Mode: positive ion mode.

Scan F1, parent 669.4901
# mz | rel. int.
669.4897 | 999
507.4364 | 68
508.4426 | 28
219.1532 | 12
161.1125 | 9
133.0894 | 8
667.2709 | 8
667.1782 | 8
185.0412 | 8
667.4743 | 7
Ion C36H70NaO9+, likely [M+Na]+ of C36H70O9; structure open. This ion alone may not settle the call. (p = 0.91). tR 7.9 min.

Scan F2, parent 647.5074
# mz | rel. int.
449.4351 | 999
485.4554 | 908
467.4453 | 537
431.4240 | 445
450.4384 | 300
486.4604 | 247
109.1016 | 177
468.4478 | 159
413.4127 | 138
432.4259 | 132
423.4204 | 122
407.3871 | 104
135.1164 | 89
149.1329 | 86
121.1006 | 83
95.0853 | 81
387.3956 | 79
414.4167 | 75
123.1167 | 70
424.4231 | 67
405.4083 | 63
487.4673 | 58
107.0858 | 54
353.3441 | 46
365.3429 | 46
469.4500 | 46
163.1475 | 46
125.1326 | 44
Assigned ions: 485.4554 C30H61O4+, 467.4453 C30H59O3+, 449.4351 C30H57O2+, 423.4204 C28H55O2+, 407.3871 C27H51O2+, 109.1016 C8H13+. Ion C36H71O9+, likely [M+H]+ of C36H70O9; structure open. Likely class: Fatty Acyls. (p = 0.98). tR 7.9 min.

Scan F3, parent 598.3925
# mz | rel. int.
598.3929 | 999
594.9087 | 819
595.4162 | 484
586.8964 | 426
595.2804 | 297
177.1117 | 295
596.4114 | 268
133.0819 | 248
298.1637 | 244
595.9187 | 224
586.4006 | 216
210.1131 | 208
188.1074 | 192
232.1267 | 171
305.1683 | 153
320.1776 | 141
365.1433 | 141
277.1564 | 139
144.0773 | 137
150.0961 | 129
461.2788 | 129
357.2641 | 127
Unknown. tR 8.6 min.

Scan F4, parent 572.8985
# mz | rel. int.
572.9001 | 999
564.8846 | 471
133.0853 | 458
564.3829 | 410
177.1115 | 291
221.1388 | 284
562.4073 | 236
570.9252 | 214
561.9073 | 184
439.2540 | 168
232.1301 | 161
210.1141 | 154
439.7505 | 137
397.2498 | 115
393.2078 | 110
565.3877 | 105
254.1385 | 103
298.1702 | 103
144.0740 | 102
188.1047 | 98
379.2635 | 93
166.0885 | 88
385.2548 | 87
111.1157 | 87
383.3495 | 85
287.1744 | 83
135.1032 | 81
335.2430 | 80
No confident match or formula. tR 8.6 min.

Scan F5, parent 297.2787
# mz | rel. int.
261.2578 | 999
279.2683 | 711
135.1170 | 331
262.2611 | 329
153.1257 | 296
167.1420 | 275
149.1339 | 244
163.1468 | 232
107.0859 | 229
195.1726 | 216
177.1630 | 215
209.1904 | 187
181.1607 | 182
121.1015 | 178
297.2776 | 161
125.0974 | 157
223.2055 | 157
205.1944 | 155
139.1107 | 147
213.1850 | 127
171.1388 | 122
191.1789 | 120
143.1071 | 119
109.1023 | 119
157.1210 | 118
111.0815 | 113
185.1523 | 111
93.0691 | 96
Assigned ions: 279.2683 C19H35O+, 261.2578 C19H33+, 135.1170 C10H15+. The ion is C19H37O2+. (p = 1.00). tR 9.5 min.

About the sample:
Species: Cyanobacteria
Acquired on: maXis
Study: Cyanobacteria Plate 32 33 34
Accession: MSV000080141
